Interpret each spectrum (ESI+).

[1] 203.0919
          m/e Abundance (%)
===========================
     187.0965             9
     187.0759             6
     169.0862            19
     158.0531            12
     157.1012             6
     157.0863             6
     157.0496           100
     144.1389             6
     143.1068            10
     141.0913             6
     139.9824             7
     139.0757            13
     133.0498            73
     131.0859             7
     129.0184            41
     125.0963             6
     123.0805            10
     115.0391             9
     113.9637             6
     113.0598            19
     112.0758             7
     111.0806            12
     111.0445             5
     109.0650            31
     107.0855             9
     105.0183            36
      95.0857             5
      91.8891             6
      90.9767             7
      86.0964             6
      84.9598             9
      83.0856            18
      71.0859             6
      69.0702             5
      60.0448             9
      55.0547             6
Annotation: Best ion formula, uncertain: C9H15O5+. tR 3.7 min.
Annotated peaks: 55.0547 C4H7+ (loss of C5H8O5); 69.0702 C5H9+ (loss of C4H6O5); 71.0859 C5H11+ (loss of C4H4O5); 83.0856 C6H11+ (loss of C3H4O5); 95.0857 C7H11+ (loss of C2H4O5); 105.0183 C3H5O4+ (loss of C6H10O); 107.0855 C8H11+ (loss of CH4O5); 109.0650 C7H9O+ (loss of C2H6O4); 111.0445 C6H7O2+ (loss of C3H8O3); 111.0806 C7H11O+ (loss of C2H4O4); 113.0598 C6H9O2+ (loss of C3H6O3); 115.0391 C5H7O3+ (loss of C4H8O2); 123.0805 C8H11O+ (loss of CH4O4); 125.0963 C8H13O+ (loss of CH2O4); 129.0184 C5H5O4+ (loss of C4H10O); 133.0498 C5H9O4+ (loss of C4H6O); 139.0757 C8H11O2+ (loss of CH2O2 + H2O); 141.0913 C8H13O2+ (loss of CH2O3); 157.0496 C7H9O4+ (loss of C2H6O); 157.0863 C8H13O3+ (loss of CH2O2)

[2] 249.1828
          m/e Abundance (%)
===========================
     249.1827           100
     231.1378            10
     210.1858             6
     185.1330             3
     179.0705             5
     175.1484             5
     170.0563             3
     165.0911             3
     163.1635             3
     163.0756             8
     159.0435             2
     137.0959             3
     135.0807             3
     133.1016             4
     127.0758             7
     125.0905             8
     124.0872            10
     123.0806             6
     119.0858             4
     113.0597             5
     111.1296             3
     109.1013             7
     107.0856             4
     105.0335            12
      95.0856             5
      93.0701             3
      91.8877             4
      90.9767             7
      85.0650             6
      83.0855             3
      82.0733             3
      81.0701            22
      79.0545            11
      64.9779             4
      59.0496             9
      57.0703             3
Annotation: Ion C14H26NaO2+, likely [M+Na]+ of C14H26O2; structure open. Another ion of the same compound would help confirm this. tR 4.8 min.
Annotated peaks: 57.0703 C4H9+ (loss of C10H17NaO2); 59.0496 C3H7O+ (loss of C11H19NaO); 79.0545 C6H7+ (loss of C8H19NaO2); 81.0701 C6H9+ (loss of C8H17NaO2); 83.0855 C6H11+ (loss of C8H15NaO2); 85.0650 C5H9O+ (loss of C9H17NaO); 93.0701 C7H9+ (loss of C7H17NaO2); 95.0856 C7H11+ (loss of C7H15NaO2); 107.0856 C8H11+ (loss of C6H15NaO2); 109.1013 C8H13+ (loss of C6H13NaO2); 113.0597 C6H9O2+ (loss of C8H17Na); 119.0858 C9H11+ (loss of C5H15NaO2); 123.0806 C8H11O+ (loss of C6H15NaO); 127.0758 C7H11O2+ (loss of C7H15Na); 133.1016 C10H13+ (loss of C4H13NaO2); 137.0959 C9H13O+ (loss of C5H13NaO); 175.1484 C13H19+ (loss of CH7NaO2); 249.1827 C14H26NaO2+ (precursor)

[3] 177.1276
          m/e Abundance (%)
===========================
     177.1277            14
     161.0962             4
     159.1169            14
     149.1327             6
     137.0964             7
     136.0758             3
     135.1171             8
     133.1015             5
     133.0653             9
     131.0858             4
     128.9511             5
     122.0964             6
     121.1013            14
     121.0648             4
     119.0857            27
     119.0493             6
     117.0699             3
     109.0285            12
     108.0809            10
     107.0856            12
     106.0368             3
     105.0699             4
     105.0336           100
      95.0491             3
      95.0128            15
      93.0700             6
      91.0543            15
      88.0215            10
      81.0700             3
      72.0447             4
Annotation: The ion is C12H17O+. tR 3.6 min.
Annotated peaks: 91.0543 C7H7+ (loss of C5H10O); 93.0700 C7H9+ (loss of C5H8O); 105.0336 C7H5O+ (loss of C5H12); 107.0856 C8H11+ (loss of C4H6O); 119.0493 C8H7O+ (loss of C4H10); 119.0857 C9H11+ (loss of C3H6O); 121.0648 C8H9O+ (loss of C4H8); 121.1013 C9H13+ (loss of C3H4O); 133.0653 C9H9O+ (loss of C3H8); 133.1015 C10H13+ (loss of C2H4O); 135.1171 C10H15+ (loss of C2H2O); 137.0964 C9H13O+ (loss of C3H4); 149.1327 C11H17+ (loss of CO); 159.1169 C12H15+ (loss of H2O); 161.0962 C11H13O+ (loss of CH4); 177.1277 C12H17O+ (precursor)

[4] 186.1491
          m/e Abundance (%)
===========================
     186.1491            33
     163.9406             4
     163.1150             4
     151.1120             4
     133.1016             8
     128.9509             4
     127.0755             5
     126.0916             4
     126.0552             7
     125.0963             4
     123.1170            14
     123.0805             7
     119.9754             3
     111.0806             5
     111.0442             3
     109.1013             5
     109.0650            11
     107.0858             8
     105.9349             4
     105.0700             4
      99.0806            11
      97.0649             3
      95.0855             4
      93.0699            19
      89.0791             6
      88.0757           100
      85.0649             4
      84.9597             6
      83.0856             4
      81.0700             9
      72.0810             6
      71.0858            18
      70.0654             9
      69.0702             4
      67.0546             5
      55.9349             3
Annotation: Ion C10H20NO2+, likely [M+H]+ of C10H19NO2; structure open. tR 3.3 min.
Chance of each structure for C10H19NO2 [M+H]+: 19% 1-morpholin-4-ylhexan-1-one, CCCCCC(=O)N1CCOCC1; 3% N-(3-oxobutan-2-yl)hexanamide, CCCCCC(=O)NC(C)C(C)=O; 78% something else
Annotated peaks: 67.0546 C5H7+ (loss of C5H13NO2); 69.0702 C5H9+ (loss of C5H11NO2); 70.0654 C4H8N+ (loss of C6H12O2); 71.0858 C5H11+ (loss of C5H9NO2); 72.0810 C4H10N+ (loss of C6H10O2); 81.0700 C6H9+ (loss of C4H11NO2); 88.0757 C4H10NO+ (loss of C6H10O); 93.0699 C7H9+ (loss of C3H11NO2); 95.0855 C7H11+ (loss of C3H9NO2); 99.0806 C6H11O+ (loss of C4H9NO); 107.0858 C8H11+ (loss of C2H9NO2); 109.0650 C7H9O+ (loss of C3H11NO); 109.1013 C8H13+ (loss of C2H7NO2); 111.0806 C7H11O+ (loss of C3H9NO); 123.0805 C8H11O+ (loss of C2H9NO); 123.1170 C9H15+ (loss of CH5NO2); 125.0963 C8H13O+ (loss of C2H7NO); 126.0916 C7H12NO+ (loss of C3H8O); 127.0755 C7H11O2+ (loss of C3H9N); 133.1016 C10H13+ (loss of 2 H2O + NH3); 186.1491 C10H20NO2+ (precursor)

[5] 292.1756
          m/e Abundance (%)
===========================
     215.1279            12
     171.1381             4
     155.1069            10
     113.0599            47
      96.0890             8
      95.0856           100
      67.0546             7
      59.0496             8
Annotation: Ion C13H26NO6+, likely [M+NH4]+ of C13H22O6; structure open. tR 4.1 min.
Chance of each structure for C13H22O6 [M+NH4]+: 8% CC(=O)OC(C)CC(CC(C)OC(C)=O)OC(C)=O (in silico); 4% 4,5-diacetyloxyheptan-3-yl acetate, CCC(OC(C)=O)C(OC(C)=O)C(CC)OC(C)=O; 4% (3,5-diacetyloxy-2,4-dimethylpentyl) acetate, CC(=O)OCC(C)C(OC(C)=O)C(C)COC(C)=O; 84% something else
Annotated peaks: 59.0496 C3H7O+; 67.0546 C5H7+; 95.0856 C7H11+ (loss of C6H15NO6); 113.0599 C6H9O2+ (loss of C7H17NO4); 155.1069 C9H15O2+ (loss of C4H11NO4); 171.1381 C10H19O2+ (loss of C3H7NO4); 215.1279 C11H19O4+ (loss of C2H7NO2)

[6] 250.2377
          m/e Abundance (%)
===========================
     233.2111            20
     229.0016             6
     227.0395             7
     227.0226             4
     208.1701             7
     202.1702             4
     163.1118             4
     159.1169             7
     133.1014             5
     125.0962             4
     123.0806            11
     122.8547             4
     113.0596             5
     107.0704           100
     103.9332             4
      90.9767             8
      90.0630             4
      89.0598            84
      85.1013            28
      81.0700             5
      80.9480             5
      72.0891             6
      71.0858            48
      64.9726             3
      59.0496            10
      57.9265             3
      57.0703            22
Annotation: Ion C13H32NO3+, likely [M+NH4]+ of C13H28O3; structure open. tR 5.1 min.
Chance of each structure for C13H28O3 [M+NH4]+: 41% 2-(2-nonoxyethoxy)ethanol, CCCCCCCCCOCCOCCO; 9% 2-[2-(7-methyloctoxy)ethoxy]ethanol, CC(C)CCCCCCOCCOCCO; 4% 2-[2-(6-methyloctoxy)ethoxy]ethanol, CCC(C)CCCCCOCCOCCO; 46% something else
Annotated peaks: 57.0703 C4H9+ (loss of C9H23NO3); 59.0496 C3H7O+ (loss of C10H25NO2); 71.0858 C5H11+ (loss of C8H21NO3); 81.0700 C6H9+ (loss of C7H23NO3); 85.1013 C6H13+ (loss of C7H19NO3); 107.0704 C4H11O3+ (loss of C9H21N); 125.0962 C8H13O+ (loss of C5H19NO2); 233.2111 C13H29O3+ (loss of NH3)

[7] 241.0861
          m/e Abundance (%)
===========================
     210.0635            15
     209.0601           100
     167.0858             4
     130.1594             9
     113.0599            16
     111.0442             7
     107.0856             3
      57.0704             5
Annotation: Ion C15H13O3+, likely [M+H]+ of C15H12O3; structure open. tR 4.5 min.
Annotated peaks: 111.0442 C6H7O2+ (loss of C9H6O); 167.0858 C13H11+ (loss of C2H2O3); 209.0601 C14H9O2+ (loss of CH4O)

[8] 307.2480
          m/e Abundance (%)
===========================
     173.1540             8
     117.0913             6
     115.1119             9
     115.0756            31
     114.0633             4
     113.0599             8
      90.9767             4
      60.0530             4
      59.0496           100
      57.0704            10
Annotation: Ion C16H35O5+, likely [M+H]+ of C16H34O5; structure open. Likely class: Organooxygen compounds. tR 4.5 min.
Chance of each structure for C16H34O5 [M+H]+: 30% CCCCOCC(C)OCC(C)OCC(C)OCC(C)O; 24% 3-[3-[3-(3-butoxypropoxy)propoxy]propoxy]propan-1-ol, CCCCOCCCOCCCOCCCOCCCO; 5% 2-[2-[2-(2-butoxypropoxy)propoxy]propoxy]propan-1-ol, CCCCOC(C)COC(C)COC(C)COC(C)CO; 41% something else
Annotated peaks: 57.0704 C4H9+; 59.0496 C3H7O+; 113.0599 C6H9O2+ (loss of C10H26O3); 115.0756 C6H11O2+ (loss of C10H24O3); 115.1119 C7H15O+ (loss of C9H20O4); 117.0913 C6H13O2+ (loss of C10H22O3); 173.1540 C10H21O2+ (loss of C6H14O3)

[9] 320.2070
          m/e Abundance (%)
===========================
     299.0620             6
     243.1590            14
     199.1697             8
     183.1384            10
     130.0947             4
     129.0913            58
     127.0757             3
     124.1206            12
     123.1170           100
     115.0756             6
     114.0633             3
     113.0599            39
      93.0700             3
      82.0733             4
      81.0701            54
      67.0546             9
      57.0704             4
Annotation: Ion C15H30NO6+, likely [M+NH4]+ of C15H26O6; structure open. tR 4.7 min.
Annotated peaks: 57.0704 C4H9+; 67.0546 C5H7+; 81.0701 C6H9+; 113.0599 C6H9O2+; 115.0756 C6H11O2+; 123.1170 C9H15+ (loss of C6H15NO6); 129.0913 C7H13O2+ (loss of C8H17NO4); 183.1384 C11H19O2+ (loss of C4H11NO4); 199.1697 C12H23O2+ (loss of C3H7NO4); 243.1590 C13H23O4+ (loss of C2H7NO2)

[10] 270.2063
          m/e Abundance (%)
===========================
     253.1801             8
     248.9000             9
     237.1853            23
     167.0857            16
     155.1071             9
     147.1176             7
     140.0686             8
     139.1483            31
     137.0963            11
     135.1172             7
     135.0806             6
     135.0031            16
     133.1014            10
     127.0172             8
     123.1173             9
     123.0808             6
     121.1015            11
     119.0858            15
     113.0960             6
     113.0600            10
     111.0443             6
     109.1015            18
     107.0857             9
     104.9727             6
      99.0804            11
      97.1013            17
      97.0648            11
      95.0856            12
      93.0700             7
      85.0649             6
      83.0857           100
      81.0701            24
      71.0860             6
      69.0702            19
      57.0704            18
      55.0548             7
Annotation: The ion is C15H28NO3+. tR 4.8 min.
Annotated peaks: 55.0548 C4H7+; 57.0704 C4H9+; 69.0702 C5H9+; 71.0860 C5H11+ (loss of C10H17NO3); 81.0701 C6H9+ (loss of C9H19NO3); 83.0857 C6H11+ (loss of C9H17NO3); 85.0649 C5H9O+ (loss of C10H19NO2); 93.0700 C7H9+ (loss of C8H19NO3); 95.0856 C7H11+ (loss of C8H17NO3); 97.0648 C6H9O+ (loss of C9H19NO2); 97.1013 C7H13+ (loss of C8H15NO3); 99.0804 C6H11O+ (loss of C9H17NO2); 107.0857 C8H11+ (loss of C7H17NO3); 109.1015 C8H13+ (loss of C7H15NO3); 111.0443 C6H7O2+ (loss of C9H21NO); 113.0600 C6H9O2+ (loss of C9H19NO); 113.0960 C7H13O+ (loss of C8H15NO2); 119.0858 C9H11+ (loss of C6H17NO3); 121.1015 C9H13+ (loss of C6H15NO3); 123.0808 C8H11O+ (loss of C7H17NO2); 123.1173 C9H15+ (loss of C6H13NO3); 133.1014 C10H13+ (loss of C5H15NO3); 135.0806 C9H11O+ (loss of C6H17NO2); 135.1172 C10H15+ (loss of C5H13NO3); 137.0963 C9H13O+ (loss of C6H15NO2); 139.1483 C10H19+ (loss of C5H9NO3); 147.1176 C11H15+ (loss of C4H13NO3); 155.1071 C9H15O2+ (loss of C6H13NO); 253.1801 C15H25O3+ (loss of NH3)

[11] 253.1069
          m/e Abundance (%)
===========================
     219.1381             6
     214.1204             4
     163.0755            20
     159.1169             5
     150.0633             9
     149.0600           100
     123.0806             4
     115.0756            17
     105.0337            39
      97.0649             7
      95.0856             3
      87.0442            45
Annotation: Ion C13H17O5+, likely [M+H]+ of C13H16O5; structure open. tR 4.0 min.
Annotated peaks: 87.0442 C4H7O2+ (loss of C9H10O3); 97.0649 C6H9O+ (loss of C7H8O4); 105.0337 C7H5O+ (loss of C6H12O4); 115.0756 C6H11O2+ (loss of C7H6O3); 149.0600 C9H9O2+ (loss of C4H8O3); 163.0755 C10H11O2+ (loss of C3H6O3)

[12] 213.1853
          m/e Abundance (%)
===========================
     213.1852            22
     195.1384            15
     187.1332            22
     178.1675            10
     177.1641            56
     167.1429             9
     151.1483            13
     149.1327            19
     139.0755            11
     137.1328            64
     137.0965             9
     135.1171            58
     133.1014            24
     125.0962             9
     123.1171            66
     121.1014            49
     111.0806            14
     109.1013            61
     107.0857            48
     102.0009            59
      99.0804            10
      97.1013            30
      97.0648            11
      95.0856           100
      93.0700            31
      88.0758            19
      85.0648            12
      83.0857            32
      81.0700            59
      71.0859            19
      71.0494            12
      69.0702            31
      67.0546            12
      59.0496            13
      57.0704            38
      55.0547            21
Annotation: The ion is C13H25O2+. tR 4.6 min.
Annotated peaks: 55.0547 C4H7+ (loss of C9H18O2); 57.0704 C4H9+ (loss of C9H16O2); 59.0496 C3H7O+ (loss of C10H18O); 67.0546 C5H7+ (loss of C8H18O2); 69.0702 C5H9+ (loss of C8H16O2); 71.0494 C4H7O+ (loss of C9H18O); 71.0859 C5H11+ (loss of C8H14O2); 81.0700 C6H9+ (loss of C7H16O2); 83.0857 C6H11+ (loss of C7H14O2); 85.0648 C5H9O+ (loss of C8H16O); 93.0700 C7H9+ (loss of C6H16O2); 95.0856 C7H11+ (loss of C6H14O2); 97.0648 C6H9O+ (loss of C7H16O); 97.1013 C7H13+ (loss of C6H12O2); 99.0804 C6H11O+ (loss of C7H14O); 107.0857 C8H11+ (loss of C5H14O2); 109.1013 C8H13+ (loss of C5H12O2); 111.0806 C7H11O+ (loss of C6H14O); 123.1171 C9H15+ (loss of C4H10O2); 125.0962 C8H13O+ (loss of C5H12O); 133.1014 C10H13+ (loss of C3H12O2); 135.1171 C10H15+ (loss of C3H10O2); 137.1328 C10H17+ (loss of C3H8O2); 149.1327 C11H17+ (loss of C2H8O2); 151.1483 C11H19+ (loss of C2H6O2); 167.1429 C11H19O+ (loss of C2H6O); 177.1641 C13H21+ (loss of 2 H2O); 213.1852 C13H25O2+ (precursor)

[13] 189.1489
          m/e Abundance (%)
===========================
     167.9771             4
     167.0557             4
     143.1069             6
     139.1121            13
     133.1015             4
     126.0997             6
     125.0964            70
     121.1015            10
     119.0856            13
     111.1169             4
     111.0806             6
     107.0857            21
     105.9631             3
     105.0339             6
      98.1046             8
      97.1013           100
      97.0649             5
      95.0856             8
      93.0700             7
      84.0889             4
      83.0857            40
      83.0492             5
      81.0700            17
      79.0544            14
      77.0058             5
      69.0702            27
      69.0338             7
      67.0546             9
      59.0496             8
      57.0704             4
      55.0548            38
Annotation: Ion C10H21O3+, likely [M+H]+ of C10H20O3; structure open. tR 3.8 min.
Annotated peaks: 55.0548 C4H7+ (loss of C6H14O3); 59.0496 C3H7O+ (loss of C7H14O2); 67.0546 C5H7+ (loss of C5H14O3); 69.0338 C4H5O+ (loss of C6H16O2); 69.0702 C5H9+ (loss of C5H12O3); 79.0544 C6H7+ (loss of C4H14O3); 81.0700 C6H9+ (loss of C4H12O3); 83.0492 C5H7O+ (loss of C5H14O2); 83.0857 C6H11+ (loss of C4H10O3); 93.0700 C7H9+ (loss of C3H12O3); 95.0856 C7H11+ (loss of C3H10O3); 97.0649 C6H9O+ (loss of C4H12O2); 97.1013 C7H13+ (loss of C3H8O3); 107.0857 C8H11+ (loss of C2H10O3); 111.0806 C7H11O+ (loss of C3H10O2); 119.0856 C9H11+ (loss of CH10O3); 121.1015 C9H13+ (loss of CH8O3); 125.0964 C8H13O+ (loss of C2H8O2); 139.1121 C9H15O+ (loss of CH6O2); 143.1069 C8H15O2+ (loss of C2H6O)

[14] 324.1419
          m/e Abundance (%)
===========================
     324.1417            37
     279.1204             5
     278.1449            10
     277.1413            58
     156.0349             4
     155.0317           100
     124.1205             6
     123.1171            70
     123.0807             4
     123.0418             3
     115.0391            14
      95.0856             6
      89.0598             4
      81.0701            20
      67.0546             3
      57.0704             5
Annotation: Ion C14H23NNaO6+, likely [M+Na]+ of C14H23NO6; structure open. Likely class: Fatty Acyls. tR 4.9 min.
Annotated peaks: 57.0704 C4H9+; 81.0701 C6H9+; 95.0856 C7H11+; 115.0391 C5H7O3+; 123.1171 C9H15+; 155.0317 C5H8NaO4+ (loss of C9H15NO2); 279.1204 C13H20NaO5+ (loss of CH3NO); 324.1417 C14H23NNaO6+ (precursor)

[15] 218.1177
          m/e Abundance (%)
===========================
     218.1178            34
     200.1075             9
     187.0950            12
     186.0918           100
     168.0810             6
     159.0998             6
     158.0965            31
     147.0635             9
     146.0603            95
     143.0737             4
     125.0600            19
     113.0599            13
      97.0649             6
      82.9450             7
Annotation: Ion C13H16NO2+, likely [M+H]+ of C13H15NO2; structure open. tR 4.0 min.
Annotated peaks: 97.0649 C6H9O+ (loss of C7H7NO); 113.0599 C6H9O2+ (loss of C7H7N); 125.0600 C7H9O2+ (loss of C6H7N); 146.0603 C9H8NO+ (loss of C4H8O); 158.0965 C11H12N+ (loss of C2H4O2); 168.0810 C12H10N+ (loss of CH6O2); 186.0918 C12H12NO+ (loss of CH4O); 200.1075 C13H14NO+ (loss of H2O); 218.1178 C13H16NO2+ (precursor)

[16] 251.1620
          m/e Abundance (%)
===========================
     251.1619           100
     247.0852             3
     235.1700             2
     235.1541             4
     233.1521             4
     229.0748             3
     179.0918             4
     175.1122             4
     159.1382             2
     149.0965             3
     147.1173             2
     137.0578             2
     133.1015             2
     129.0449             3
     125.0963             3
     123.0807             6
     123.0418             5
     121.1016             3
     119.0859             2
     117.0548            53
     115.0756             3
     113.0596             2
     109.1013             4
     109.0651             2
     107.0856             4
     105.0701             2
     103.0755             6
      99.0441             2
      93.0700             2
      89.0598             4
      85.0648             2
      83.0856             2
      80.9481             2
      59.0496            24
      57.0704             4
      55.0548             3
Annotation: Ion C13H24NaO3+, likely [M+Na]+ of C13H24O3; structure open. tR 3.7 min.
Annotated peaks: 55.0548 C4H7+ (loss of C9H17NaO3); 57.0704 C4H9+ (loss of C9H15NaO3); 59.0496 C3H7O+ (loss of C10H17NaO2); 103.0755 C5H11O2+ (loss of C8H13NaO); 105.0701 C8H9+ (loss of C5H15NaO3); 107.0856 C8H11+ (loss of C5H13NaO3); 109.1013 C8H13+ (loss of C5H11NaO3); 113.0596 C6H9O2+ (loss of C7H15NaO); 115.0756 C6H11O2+ (loss of C7H13NaO); 117.0548 C5H9O3+ (loss of C8H15Na); 121.1016 C9H13+ (loss of C4H11NaO3); 123.0418 C5H8NaO2+ (loss of C8H16O); 123.0807 C8H11O+ (loss of C5H13NaO2); 125.0963 C8H13O+ (loss of C5H11NaO2); 133.1015 C10H13+ (loss of C3H11NaO3); 149.0965 C10H13O+ (loss of C3H11NaO2); 233.1521 C13H22NaO2+ (loss of H2O); 251.1619 C13H24NaO3+ (precursor)

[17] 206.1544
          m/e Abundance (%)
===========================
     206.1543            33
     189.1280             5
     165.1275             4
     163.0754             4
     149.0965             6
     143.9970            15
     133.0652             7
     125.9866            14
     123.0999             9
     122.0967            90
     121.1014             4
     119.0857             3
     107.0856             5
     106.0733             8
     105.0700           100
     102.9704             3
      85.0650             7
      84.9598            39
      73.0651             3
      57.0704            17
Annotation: Ion C13H20NO+, likely [M+H]+ of C13H19NO; structure open. tR 4.0 min.
Annotated peaks: 57.0704 C4H9+ (loss of C9H11NO); 85.0650 C5H9O+ (loss of C8H11N); 105.0700 C8H9+ (loss of C5H11NO); 107.0856 C8H11+ (loss of C5H9NO); 122.0967 C8H12N+ (loss of C5H8O); 133.0652 C9H9O+ (loss of C4H11N); 149.0965 C10H13O+ (loss of C3H7N); 165.1275 C11H17O+ (loss of C2H3N); 189.1280 C13H17O+ (loss of NH3); 206.1543 C13H20NO+ (precursor)

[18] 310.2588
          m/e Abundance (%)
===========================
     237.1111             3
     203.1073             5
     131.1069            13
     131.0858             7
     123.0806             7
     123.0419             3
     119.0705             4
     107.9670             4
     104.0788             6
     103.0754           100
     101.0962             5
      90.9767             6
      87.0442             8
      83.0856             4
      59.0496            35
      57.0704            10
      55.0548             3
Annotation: Ion C15H36NO5+, likely [M+NH4]+ of C15H32O5; structure open. Likely class: Organooxygen compounds. tR 5.0 min.
Chance of each structure for C15H32O5 [M+NH4]+: 19% CCCCOCCOCCOCOCCOCCCC (in silico); 81% something else
Annotated peaks: 57.0704 C4H9+; 59.0496 C3H7O+; 83.0856 C6H11+; 87.0442 C4H7O2+; 101.0962 C6H13O+; 103.0754 C5H11O2+; 123.0806 C8H11O+ (loss of C7H25NO4); 131.0858 C10H11+ (loss of C5H25NO5); 131.1069 C7H15O2+ (loss of C8H21NO3)

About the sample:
Sample: blank injection
